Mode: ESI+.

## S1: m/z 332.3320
58.0661/177(C3H8N+) 91.0549/502(C7H7+) 94.0412/22 198.0801/27 240.2687/356(C16H34N+) 332.3318/999(precursor)
Assignment: Benzyl-dimethyl-tetradecylammonium, CCCCCCCCCCCCCC[N+](C)(C)Cc1ccccc1 or a close isomer (C23H42N, [M]+). Class: Benzene and substituted derivatives. Observed at 14.8 min.
Structure candidates for C23H42N [M]+, most likely first: 0.95 Benzyl-dimethyl-tetradecylammonium, CCCCCCCCCCCCCC[N+](C)(C)Cc1ccccc1; 0.05 none of these

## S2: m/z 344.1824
70.0660/999(C4H8N+) 183.1134/78(C9H15N2O2+) 199.1084/285(C9H15N2O3+) 227.1033/361(C10H15N2O4+) 229.1190/167(C10H17N2O4+) 247.1294/49(C10H19N2O5+)
344.1828/214(precursor)
Assignment: C15H26N3O6+; most likely C15H25N3O6 as [M+H]+. No structure assigned. Class: Carboxylic acids and derivatives. Observed at 10.6 min.
Structure candidates for C15H25N3O6 [M+H]+, most likely first: 0.59 Pro-Glu-Val, CC(C)C(NC(=O)C(CCC(=O)O)NC(=O)C1CCCN1)C(=O)O; 0.41 none of these

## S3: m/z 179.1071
57.0344/158(C3H5O+) 105.0705/449(C8H9+) 109.0654/194(C7H9O+) 133.0350/87 133.0653/999(C9H9O+) 137.0965/60(C9H13O+)
151.0758/304(C9H11O2+) 161.0966/311(C11H13O+) 179.1072/361(precursor)
Assignment: C11H15O2+; most likely C11H14O2 as [M+H]+. No structure assigned. Observed at 12.5 min.

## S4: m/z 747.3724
70.0660/999(C4H8N+) 86.0971/280(C5H12N+) 116.0713/125(C5H10NO2+) 136.0760/56(C8H10NO+) 213.1241/68(C10H17N2O3+) 233.1292/776(C13H17N2O2+)
261.1241/317(C14H17N2O3+) 376.1887/137(C19H26N3O5+) 469.2455/105
Assignment: C39H51N6O9+; most likely C39H50N6O9 as [M+H]+. No structure assigned. Class: Polypeptides. Observed at 10.7 min.
Structure candidates for C39H50N6O9 [M+H]+, most likely first: 0.10 CC(C)CC(NC(=O)C(Cc1ccccc1)NC(=O)C1CCC(=O)N1)C(=O)N1CCCC1C(=O)NC(Cc1ccc(O)cc1)C(=O)N1CCCC1C(=O)O (in silico); 0.90 none of these

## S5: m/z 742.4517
70.0660/990(C4H8N+) 86.0972/391(C5H12N+) 120.0814/181(C8H10N+) 127.0872/406(C6H11N2O+) 155.0818/491(C7H11N2O2+) 183.1497/999(C10H19N2O+)
211.1446/820(C11H19N2O2+) 217.1342/221(C13H17N2O+) 231.1705/286(C11H23N2O3+) 245.1292/160(C14H17N2O2+) 284.1398/188(C16H18N3O2+) 302.1506/161(C16H20N3O3+)
324.2288/276(C17H30N3O3+) 441.3083/726(C22H41N4O5+) 484.2932/170 512.2885/195(C27H38N5O5+) 625.3722/295(C33H49N6O6+) 742.4533/166(precursor)
Assignment: C38H60N7O8+; most likely C38H59N7O8 as [M+H]+. No structure assigned. Class: Polypeptides. Observed at 11.2 min.
Structure candidates for C38H59N7O8 [M+H]+, most likely first: 0.48 CCC(C)C(NC(=O)C(NC(=O)C1CCCN1C(=O)C(Cc1ccccc1)NC(=O)C1CCCN1C(=O)CN)C(C)CC)C(=O)NC(C(=O)O)C(C)C; 0.12 CCC(C)C(NC(=O)C1CCCN1C(=O)C(Cc1ccccc1)NC(=O)C1CCCN1C(=O)CN)C(=O)NC(CC(C)C)C(=O)NC(C(=O)O)C(C)C; 0.40 none of these

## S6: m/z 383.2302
70.0660/999(C4H8N+) 72.0816/109(C4H10N+) 86.0972/109(C5H12N+) 116.0712/117(C5H10NO2+) 127.0871/179(C6H11N2O+) 155.0817/300(C7H11N2O2+)
229.1552/729(C11H21N2O3+) 286.1769/224(C13H24N3O4+) 383.2298/264(precursor)
Assignment: C18H31N4O5+; most likely C18H30N4O5 as [M+H]+. No structure assigned. Class: Polypeptides. Observed at 10.8 min.
Structure candidates for C18H30N4O5 [M+H]+, most likely first: 0.10 CC(C)CC(NC(=O)C1CCCN1C(=O)C1CCCN1C(=O)CN)C(=O)O (in silico); 0.06 CCC(C)C(NC(=O)C1CCCN1C(=O)C1CCCN1C(=O)CN)C(=O)O (in silico); 0.84 none of these

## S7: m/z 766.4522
70.0660/999(C4H8N+) 72.0817/159(C4H10N+) 86.0972/167(C5H12N+) 110.0719/44(C5H8N3+) 153.1389/45(C9H17N2+) 169.1341/52(C9H17N2O+)
183.1503/42(C10H19N2O+) 209.1288/303(C11H17N2O2+) 263.1397/509(C14H19N2O3+) 308.1969/72 360.1923/677(C19H26N3O4+)
Assignment: C40H60N7O8+; most likely C40H59N7O8 as [M+H]+. No structure assigned. Observed at 12.3 min.

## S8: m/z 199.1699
55.0552/459(C4H7+) 57.0707/305(C4H9+) 69.0707/833(C5H9+) 74.0972/276 81.0706/601(C6H9+) 83.0863/999(C6H11+)
93.0705/323(C7H9+) 95.0863/285(C7H11+) 97.0654/221(C6H9O+) 97.1018/718(C7H13+) 107.0498/294 107.0860/441(C8H11+)
111.0809/245(C7H11O+) 120.9793/193 121.1018/320(C9H13+) 125.0966/227(C8H13O+) 163.1485/871(C12H19+) 181.1592/337(C12H21O+)
Assignment: The ion is C12H23O2+. Observed at 14.5 min.
Structure candidates, most likely first: 0.30 5-Dodecanolide, CCCCCCCC1CCCC(=O)O1 as [M+H]+; 0.03 3-hydroxylauric acid, CCCCCCCCCC(O)CC(=O)O as [M+H-H2O]+; 0.67 none of these

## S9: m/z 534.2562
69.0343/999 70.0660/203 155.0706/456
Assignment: Unknown. Observed at 13.0 min.

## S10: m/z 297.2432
55.0552/409(C4H7+) 57.0708/403(C4H9+) 67.0551/496(C5H7+) 69.0708/850(C5H9+) 81.0707/783(C6H9+) 83.0863/826(C6H11+)
93.0706/754(C7H9+) 95.0863/999(C7H11+) 97.1019/538(C7H13+) 101.0240/527(C4H5O3+) 107.0862/534(C8H11+) 109.1018/477(C8H13+)
111.0447/646(C6H7O2+) 121.1019/400(C9H13+) 135.0810/478(C9H11O+) 153.0914/349(C9H13O2+) 243.2114/417(C18H27+) 279.2327/860(C18H31O2+)
Assignment: The ion is C18H33O3+. Observed at 14.4 min.

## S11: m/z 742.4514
70.0660/999(C4H8N+) 72.0816/130(C4H10N+) 84.0816/43(C5H10N+) 86.0972/291(C5H12N+) 120.0816/135(C8H10N+) 127.0871/61(C6H11N2O+)
155.0819/240(C7H11N2O2+) 183.1499/414(C10H19N2O+) 211.1444/385(C11H19N2O2+) 217.1342/48(C13H17N2O+) 231.1708/116(C11H23N2O3+) 245.1289/67(C14H17N2O2+)
284.1404/44(C16H18N3O2+) 324.2291/107(C17H30N3O3+) 441.3084/53(C22H41N4O5+)
Assignment: C38H60N7O8+; most likely C38H59N7O8 as [M+H]+. No structure assigned. Class: Polypeptides. Observed at 10.9 min.
Structure candidates for C38H59N7O8 [M+H]+, most likely first: 0.48 CCC(C)C(NC(=O)C(NC(=O)C1CCCN1C(=O)C(Cc1ccccc1)NC(=O)C1CCCN1C(=O)CN)C(C)CC)C(=O)NC(C(=O)O)C(C)C; 0.12 CCC(C)C(NC(=O)C1CCCN1C(=O)C(Cc1ccccc1)NC(=O)C1CCCN1C(=O)CN)C(=O)NC(CC(C)C)C(=O)NC(C(=O)O)C(C)C; 0.40 none of these

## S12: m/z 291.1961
67.0551/97 79.0549/134(C6H7+) 81.0707/147(C6H9+) 93.0706/236(C7H9+) 95.0862/88(C7H11+) 107.0862/123(C8H11+)
121.1019/203(C9H13+) 133.1016/77(C10H13+) 135.1173/136(C10H15+) 147.1169/32(C11H15+) 149.0964/109(C10H13O+) 163.1119/63(C11H15O+)
175.1125/71(C12H15O+) 243.2519/103 245.1908/36(C17H25O+) 255.1748/117(C18H23O+) 273.1857/252(C18H25O2+) 291.1960/999(precursor)
Assignment: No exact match. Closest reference: FA 18:3;O ([M+H-H2O]+ 277.2162), shifted by +13.9793 (+O -H2). Ion formula C18H27O3+. The scaffold is a hypothesis. Observed at 13.7 min.

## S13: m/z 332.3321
58.0660/187(C3H8N+) 84.9589/21 91.0550/511(C7H7+) 98.9761/31 155.9624/26 240.2691/291(C16H34N+)
259.2765/28 300.6894/30 332.3322/999(precursor)
Assignment: Benzyl-dimethyl-tetradecylammonium, CCCCCCCCCCCCCC[N+](C)(C)Cc1ccccc1 or a close isomer (C23H42N, [M]+). Class: Benzene and substituted derivatives. Observed at 14.4 min.
Structure candidates for C23H42N [M]+, most likely first: 0.95 Benzyl-dimethyl-tetradecylammonium, CCCCCCCCCCCCCC[N+](C)(C)Cc1ccccc1; 0.05 none of these

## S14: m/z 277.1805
57.0708/544(C4H9+) 123.0446/46(C7H7O2+) 161.0964/55(C11H13O+) 175.1122/69(C12H15O+) 179.1072/999(C11H15O2+) 193.1230/136(C12H17O2+)
221.1178/368(C13H17O3+) 235.1699/107(C15H23O2+) 249.1855/46(C16H25O2+) 277.1804/630(precursor)
Assignment: The ion is C17H25O3+. Observed at 14.2 min.

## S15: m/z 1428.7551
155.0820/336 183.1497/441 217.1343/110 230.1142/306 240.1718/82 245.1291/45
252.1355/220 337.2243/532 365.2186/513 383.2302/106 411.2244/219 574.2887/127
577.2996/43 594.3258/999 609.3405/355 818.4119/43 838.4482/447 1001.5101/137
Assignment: Unknown. Observed at 12.1 min.

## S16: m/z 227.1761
86.0972/999(C5H12N+) 114.0919/129(C6H12NO+) 154.1594/153(C10H20N+) 182.1545/304(C11H20NO+) 199.1810/130(C11H23N2O+) 227.1759/557(precursor)
Assignment: The ion is C12H23N2O2+. Class: Carboxylic acids and derivatives. Observed at 10.6 min.

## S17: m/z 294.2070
55.0188/157(C3H3O+) 57.0708/265(C4H9+) 69.0707/195(C5H9+) 83.0863/110(C6H11+) 120.0448/218(C7H6NO+) 138.0555/75(C7H8NO2+)
153.1277/300(C10H17O+) 161.0965/364(C11H13O+) 165.0551/197(C9H9O3+) 175.1124/84(C12H15O+) 179.1072/97(C11H15O2+) 203.1071/416
221.1177/999(C13H17O3+)
Assignment: The ion is C17H28NO3+. Observed at 14.0 min.

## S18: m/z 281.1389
55.0188/117(C3H3O+) 55.0551/67(C4H7+) 57.0344/146(C3H5O+) 61.0292/150(C2H5O2+) 69.0343/383(C4H5O+) 69.0707/131(C5H9+)
81.0344/46(C5H5O+) 83.0499/157(C5H7O+) 83.0864/69(C6H11+) 85.0291/168(C4H5O2+) 91.0397/78(C3H7O3+) 107.0861/521(C8H11+)
111.0447/133(C6H7O2+) 119.0860/75(C9H11+) 129.0550/101(C6H9O3+) 135.0808/999(C9H11O+) 147.0655/70(C6H11O4+) 153.1279/117(C10H17O+)
Assignment: The ion is C15H21O5+. Observed at 13.7 min.
Structure candidates for C15H22O6 [M+H-H2O]+, most likely first: 0.27 Cc1ccc(C2OC(CO)C(O)C(C(O)CO)O2)cc1C; 0.09 Cc1ccc(C2OCC(O)C(C(O)C(O)CO)O2)cc1C; 0.07 Cc1ccc(C2OCC(O)C(C(O)C(O)CO)O2)c(C)c1; 0.57 none of these

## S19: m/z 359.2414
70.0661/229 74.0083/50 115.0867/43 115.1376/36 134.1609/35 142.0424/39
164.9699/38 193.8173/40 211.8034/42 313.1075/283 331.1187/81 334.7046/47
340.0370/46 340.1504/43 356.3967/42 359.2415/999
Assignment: No confident match or formula. Observed at 11.9 min.

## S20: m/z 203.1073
121.0654/50(C8H9O+) 145.0653/28(C10H9O+) 146.0730/28 157.1015/29(C12H13+) 159.0811/33(C11H11O+) 161.0965/656(C11H13O+)
174.0682/29 175.0759/47(C11H11O2+) 175.1123/141(C12H15O+) 185.0967/173(C13H13O+) 203.1073/999(precursor)
Assignment: The ion is C13H15O2+. Observed at 14.7 min.

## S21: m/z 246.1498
94.0658/360(C6H8N+) 111.0446/999(C6H7O2+) 121.0847/56 146.0605/187(C9H8NO+) 158.0969/58(C11H12N+) 186.0919/191(C12H12NO+)
204.1024/241(C12H14NO2+) 246.1494/268(precursor)
Assignment: The ion is C15H20NO2+. Observed at 13.1 min.

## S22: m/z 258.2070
57.0708/212(C4H9+) 86.0972/999(C5H12N+) 132.1024/698(C6H14NO2+)
Assignment: C14H27NO3, seen as [M+H]+. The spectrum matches Leu-C8:0, CCCCCCCC(=O)NC(CC(C)C)C(=O)O (MSI level 2). Regioisomers cannot be ruled out by MS2. Observed at 13.8 min.

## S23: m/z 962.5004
70.0660/773(C4H8N+) 120.0813/159(C8H10N+) 199.1083/293(C9H15N2O3+) 217.1340/388(C13H17N2O+) 219.1494/75(C13H19N2O+) 227.1031/999(C10H15N2O4+)
245.1289/258(C14H17N2O2+) 268.1660/73(C13H22N3O3+) 326.1715/558(C15H24N3O5+) 374.1716/73(C19H24N3O5+) 445.2462/71 471.2254/93
473.2412/94 548.2726/370 570.2928/113 740.3998/120(C37H54N7O9+) 792.3935/343 962.4980/86(precursor)
Assignment: C48H68N9O12+; most likely C48H67N9O12 as [M+H]+. No structure assigned. Class: Carboxylic acids and derivatives. Observed at 11.1 min.

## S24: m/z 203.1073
121.0654/53(C8H9O+) 133.1016/42(C10H13+) 145.0652/43(C10H9O+) 161.0965/954(C11H13O+) 175.0760/50(C11H11O2+) 175.1123/200(C12H15O+)
185.0967/141(C13H13O+) 203.1072/999(precursor)
Assignment: The ion is C13H15O2+. Observed at 14.3 min.

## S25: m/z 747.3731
70.0660/999(C4H8N+) 86.0972/262(C5H12N+) 116.0710/87(C5H10NO2+) 120.0815/54(C8H10N+) 136.0761/61(C8H10NO+) 233.1290/744(C13H17N2O2+)
261.1239/227(C14H17N2O3+) 376.1879/107(C19H26N3O5+) 469.2454/81
Assignment: C39H51N6O9+; most likely C39H50N6O9 as [M+H]+. No structure assigned. Class: Polypeptides. Observed at 11.1 min.
Structure candidates for C39H50N6O9 [M+H]+, most likely first: 0.10 CC(C)CC(NC(=O)C(Cc1ccccc1)NC(=O)C1CCC(=O)N1)C(=O)N1CCCC1C(=O)NC(Cc1ccc(O)cc1)C(=O)N1CCCC1C(=O)O (in silico); 0.90 none of these

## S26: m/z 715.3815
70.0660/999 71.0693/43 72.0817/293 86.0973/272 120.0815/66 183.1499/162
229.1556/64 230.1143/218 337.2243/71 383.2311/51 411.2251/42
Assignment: No annotation. Observed at 12.1 min.

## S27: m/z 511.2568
70.0660/289(C4H8N+) 130.0655/100(C9H8N+) 227.1186/693(C14H15N2O+) 229.1553/109(C11H21N2O3+) 255.1135/999(C15H15N2O2+) 283.1085/355(C16H15N2O3+)
380.1616/66(C21H22N3O4+)
Assignment: C27H35N4O6+; most likely C27H34N4O6 as [M+H]+. No structure assigned. Observed at 11.5 min.

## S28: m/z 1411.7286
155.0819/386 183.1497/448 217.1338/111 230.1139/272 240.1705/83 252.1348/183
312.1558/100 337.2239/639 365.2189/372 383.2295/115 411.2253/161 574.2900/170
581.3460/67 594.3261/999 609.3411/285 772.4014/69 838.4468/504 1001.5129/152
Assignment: Not annotated. Observed at 12.1 min.

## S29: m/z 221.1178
57.0344/53(C3H5O+) 57.0708/73(C4H9+) 85.0292/999(C4H5O2+) 133.1016/113(C10H13+) 147.1172/59(C11H15+) 160.0888/69
161.0965/155(C11H13O+) 175.1123/473(C12H15O+) 203.1070/64(C13H15O2+) 221.1179/173(precursor)
Assignment: The ion is C13H17O3+. Observed at 13.8 min.

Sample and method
Sample origin: Pseudomonas fluorescens
MS platform: Q Exactive
Preparation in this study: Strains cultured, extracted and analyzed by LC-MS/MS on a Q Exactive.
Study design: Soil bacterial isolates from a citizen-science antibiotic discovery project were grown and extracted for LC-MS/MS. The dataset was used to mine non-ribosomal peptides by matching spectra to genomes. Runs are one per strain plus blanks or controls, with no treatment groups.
This injection: strain: FW300-N2E3
Study: Tiny Earth JGI strains Batch 1
